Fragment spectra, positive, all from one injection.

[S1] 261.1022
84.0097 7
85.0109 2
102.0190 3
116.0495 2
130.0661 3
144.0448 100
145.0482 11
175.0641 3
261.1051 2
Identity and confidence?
C17H13N2O+; most likely C17H12N2O as [M+H]+. No structure assigned. Confidence 0.96. Elutes at 1137 s.
Peak formulas, by exact mass: m/z 144.0448 C9H6NO+ (loss of C8H7N); m/z 261.1051 C17H13N2O+ (precursor)

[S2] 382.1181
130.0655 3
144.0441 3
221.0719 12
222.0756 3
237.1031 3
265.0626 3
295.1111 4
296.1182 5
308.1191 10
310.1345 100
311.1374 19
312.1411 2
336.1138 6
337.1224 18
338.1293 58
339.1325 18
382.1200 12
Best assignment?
Composition C23H16N3O3+; not identified further. Confidence 0.94. Elutes at 1144 s.
Peak formulas, by exact mass: m/z 221.0719 C14H9N2O+ (loss of C9H7NO2); m/z 296.1182 C20H14N3+ (loss of C3H2O3); m/z 308.1191 C21H14N3+ (loss of C2H2O3); m/z 310.1345 C21H16N3+ (loss of C2O3); m/z 336.1138 C22H14N3O+ (loss of CH2O2); m/z 337.1224 C22H15N3O+•; m/z 338.1293 C22H16N3O+ (loss of CO2); m/z 382.1200 C23H16N3O3+ (precursor)

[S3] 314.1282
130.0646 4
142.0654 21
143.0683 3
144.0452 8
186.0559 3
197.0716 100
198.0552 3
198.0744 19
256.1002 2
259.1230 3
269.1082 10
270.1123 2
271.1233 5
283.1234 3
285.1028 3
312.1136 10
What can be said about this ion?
C20H16N3O+; most likely C20H15N3O as [M+H]+. No structure assigned. Likely class: Indoles and derivatives. Confidence 0.95. Elutes at 1150 s.
Peak formulas, by exact mass: m/z 130.0646 C9H8N+ (loss of C11H8N2O); m/z 142.0654 C10H8N+ (loss of C10H8N2O); m/z 144.0452 C9H6NO+ (loss of C11H10N2); m/z 197.0716 C12H9N2O+ (loss of C8H7N); m/z 269.1082 C19H13N2+ (loss of CH3NO); m/z 271.1233 C19H15N2+ (loss of HNCO)
Possible structures for C20H15N3O [M+H]+ (probability): 3,4-bis(1H-indol-3-yl)-1,2-dihydropyrrol-5-one, O=C1NCC(c2c[nH]c3ccccc23)=C1c1c[nH]c2ccccc12 (0.11); 2,4-bis(1H-indol-3-yl)-1,2-dihydropyrrol-5-one, O=C1NC(c2c[nH]c3ccccc23)C=C1c1c[nH]c2ccccc12 (0.06); O=C1NCC2=C1c1c([nH]c3ccccc13)C1Cc3ccccc3N21 (0.04); none of these (0.79)

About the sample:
Species: Pseudomonas putida
Mass spectrometer: maXis
Preparation in this study: Cultures grown in DMBgly, KsB, MM9 or R4 media; extracts analysed by LC-MS/MS on a maXis qTOF.
Study design: Paired omics dataset of Pseudomonas, Streptomyces and Nocardia strains grown in different media, with medium controls and blanks. Metabolites were profiled by LC-MS for molecular networking.
Medium: DMBgly
Strain: BW11M1
Dataset: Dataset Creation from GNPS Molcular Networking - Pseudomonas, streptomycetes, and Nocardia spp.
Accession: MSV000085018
